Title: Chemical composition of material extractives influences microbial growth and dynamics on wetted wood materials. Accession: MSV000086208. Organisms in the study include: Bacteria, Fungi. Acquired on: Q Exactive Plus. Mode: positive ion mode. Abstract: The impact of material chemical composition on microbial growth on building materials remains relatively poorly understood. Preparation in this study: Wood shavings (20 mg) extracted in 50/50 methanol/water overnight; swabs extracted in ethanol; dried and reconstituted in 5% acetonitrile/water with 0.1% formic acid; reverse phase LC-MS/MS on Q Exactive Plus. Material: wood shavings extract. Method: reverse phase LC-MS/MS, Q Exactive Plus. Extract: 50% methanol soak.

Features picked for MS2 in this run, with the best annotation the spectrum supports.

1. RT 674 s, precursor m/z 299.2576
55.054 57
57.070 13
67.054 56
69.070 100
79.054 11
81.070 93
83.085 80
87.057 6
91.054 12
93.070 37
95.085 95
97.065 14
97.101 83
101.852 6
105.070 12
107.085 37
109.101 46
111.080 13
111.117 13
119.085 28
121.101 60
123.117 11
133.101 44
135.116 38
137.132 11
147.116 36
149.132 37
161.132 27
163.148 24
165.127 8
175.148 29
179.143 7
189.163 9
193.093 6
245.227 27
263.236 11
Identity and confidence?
Ion formula C18H35O3+; adduct and structure open. Estimated probability 1.00.
Peak assignments: 55.054 = C4H7+; 57.070 = C4H9+; 67.054 = C5H7+; 69.070 = C5H9+; 79.054 = C6H7+; 81.070 = C6H9+; 83.085 = C6H11+; 91.054 = C7H7+; 93.070 = C7H9+; 95.085 = C7H11+; 97.065 = C6H9O+; 97.101 = C7H13+; 105.070 = C8H9+; 107.085 = C8H11+; 109.101 = C8H13+; 111.080 = C7H11O+; 111.117 = C8H15+; 119.085 = C9H11+; 121.101 = C9H13+; 123.117 = C9H15+; 133.101 = C10H13+; 135.116 = C10H15+; 137.132 = C10H17+; 147.116 = C11H15+; 149.132 = C11H17+; 161.132 = C12H17+; 163.148 = C12H19+; 245.227 = C18H29+; 263.236 = C18H31O+

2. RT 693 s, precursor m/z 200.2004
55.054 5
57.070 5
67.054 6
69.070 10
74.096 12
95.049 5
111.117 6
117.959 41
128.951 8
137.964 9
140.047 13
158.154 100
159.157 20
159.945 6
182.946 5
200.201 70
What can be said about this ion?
Likely formula C12H25NO ([M+H]+, ion C12H26NO+). Class: Fatty Acyls. Estimated probability 0.94.
Peak assignments: 55.054 = C4H7+; 57.070 = C4H9+; 67.054 = C5H7+; 69.070 = C5H9+; 74.096 = C4H12N+; 111.117 = C8H15+; 158.154 = C9H20NO+; 200.201 = precursor

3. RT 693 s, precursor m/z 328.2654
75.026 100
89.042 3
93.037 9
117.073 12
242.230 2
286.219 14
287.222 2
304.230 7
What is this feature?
No annotation.

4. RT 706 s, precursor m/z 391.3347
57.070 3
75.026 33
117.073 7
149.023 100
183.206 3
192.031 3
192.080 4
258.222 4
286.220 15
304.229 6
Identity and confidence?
Unknown.

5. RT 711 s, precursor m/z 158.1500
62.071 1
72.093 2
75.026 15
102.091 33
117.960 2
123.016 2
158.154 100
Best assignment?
Not annotated.

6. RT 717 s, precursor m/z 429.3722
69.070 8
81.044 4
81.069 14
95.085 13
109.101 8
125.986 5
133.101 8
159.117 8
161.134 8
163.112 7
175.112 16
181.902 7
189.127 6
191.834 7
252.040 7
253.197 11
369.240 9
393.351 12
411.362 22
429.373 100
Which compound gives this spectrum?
Ion formula C29H49O2+; adduct and structure open. Estimated probability 0.98.
Peak assignments: 69.070 = C5H9+; 81.069 = C6H9+; 95.085 = C7H11+; 109.101 = C8H13+; 133.101 = C10H13+; 159.117 = C12H15+; 163.112 = C11H15O+; 175.112 = C12H15O+; 189.127 = C13H17O+; 393.351 = C29H45+; 411.362 = C29H47O+; 429.373 = precursor

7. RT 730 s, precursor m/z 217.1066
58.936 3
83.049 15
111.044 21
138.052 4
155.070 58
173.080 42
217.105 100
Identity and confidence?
No confident match or formula.

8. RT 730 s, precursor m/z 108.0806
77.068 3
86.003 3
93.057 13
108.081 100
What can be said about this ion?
Likely formula C7H9N ([M+H]+, ion C7H10N+). Estimated probability 0.93.
Peak assignments: 93.057 = C6H7N+•; 108.081 = precursor
Candidates for C7H9N [M+H]+, with the chance of each: N-Methylaniline, CNc1ccccc1 (30%); 2,4-Lutidine, Cc1ccnc(C)c1 (12%); 3-ethylpyridine, CCc1cccnc1 (5%); something else (53%)

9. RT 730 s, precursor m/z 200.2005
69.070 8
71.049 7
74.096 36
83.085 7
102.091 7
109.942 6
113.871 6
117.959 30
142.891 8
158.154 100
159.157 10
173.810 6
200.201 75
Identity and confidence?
Likely formula C12H25NO ([M+H]+, ion C12H26NO+). Class: Fatty Acyls. Estimated probability 0.94.
Peak assignments: 69.070 = C5H9+; 71.049 = C4H7O+; 74.096 = C4H12N+; 83.085 = C6H11+; 102.091 = C5H12NO+; 158.154 = C9H20NO+; 200.201 = precursor

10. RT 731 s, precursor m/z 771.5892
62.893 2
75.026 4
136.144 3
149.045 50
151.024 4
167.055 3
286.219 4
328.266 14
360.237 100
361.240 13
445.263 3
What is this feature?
Not annotated.

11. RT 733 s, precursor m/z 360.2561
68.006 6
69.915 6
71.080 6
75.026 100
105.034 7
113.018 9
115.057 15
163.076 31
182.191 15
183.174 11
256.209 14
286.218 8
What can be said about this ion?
Formula only (level 4): C19H37NO3S, [M+H]+.
Peak assignments: 75.026 = C3H7S+; 105.034 = C7H5O+; 115.057 = C6H11S+; 163.076 = C10H11O2+; 182.191 = C12H24N+; 183.174 = C12H23O+; 256.209 = C15H30NS+

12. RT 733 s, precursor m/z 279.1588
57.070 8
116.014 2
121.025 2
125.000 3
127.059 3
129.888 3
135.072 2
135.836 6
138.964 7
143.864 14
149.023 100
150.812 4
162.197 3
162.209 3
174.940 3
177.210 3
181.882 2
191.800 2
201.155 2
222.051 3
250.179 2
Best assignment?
Likely formula C16H22O4 ([M+H]+, ion C16H23O4+). Class: Benzene and substituted derivatives. Estimated probability 0.92.
Peak assignments: 57.070 = C4H9+; 149.023 = C8H5O3+
Candidates for C16H22O4 [M+H]+, with the chance of each: Dibutyl phthalate, CCCCOC(=O)c1ccccc1C(=O)OCCCC (43%); O=C1CCC2(CC1)OOC1(O2)C2CC3CC(C2)CC1C3 (23%); Diisobutyl phthalate, CC(C)COC(=O)c1ccccc1C(=O)OCC(C)C (9%); something else (25%)
